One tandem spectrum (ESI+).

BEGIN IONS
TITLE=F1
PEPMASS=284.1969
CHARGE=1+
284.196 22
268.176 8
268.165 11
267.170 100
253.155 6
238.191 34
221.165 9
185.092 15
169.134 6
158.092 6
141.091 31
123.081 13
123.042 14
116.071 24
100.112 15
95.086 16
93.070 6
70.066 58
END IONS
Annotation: Composition C14H26N3O3+; not identified further. Confidence 0.98. Eluted at 2.8 min.
Fragment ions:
  70.066 C4H8N+
  93.070 C7H9+ loss of C7H17N3O3
  95.086 C7H11+ loss of C7H15N3O3
  100.112 C6H14N+ loss of C8H12N2O3
  116.071 C5H10NO2+ loss of C9H16N2O
  123.081 C8H11O+ loss of C6H15N3O2
  141.091 C8H13O2+ loss of C6H13N3O
  158.092 C6H12N3O2+ loss of C8H14O
  169.134 C9H17N2O+ loss of C5H9NO2
  185.092 C8H13N2O3+ loss of C6H13N
  221.165 C13H21N2O+ loss of CH5NO2
  238.191 C13H24N3O+ loss of CH2O2
  253.155 C13H21N2O3+ loss of CH5N
  267.170 C14H23N2O3+ loss of NH3
  284.196 C14H26N3O3+ (precursor)

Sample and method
Sample origin: Homo sapiens
Mass spectrometer: Q Exactive
Study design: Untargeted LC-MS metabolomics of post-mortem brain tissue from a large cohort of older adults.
This injection: material: brain tissue
Data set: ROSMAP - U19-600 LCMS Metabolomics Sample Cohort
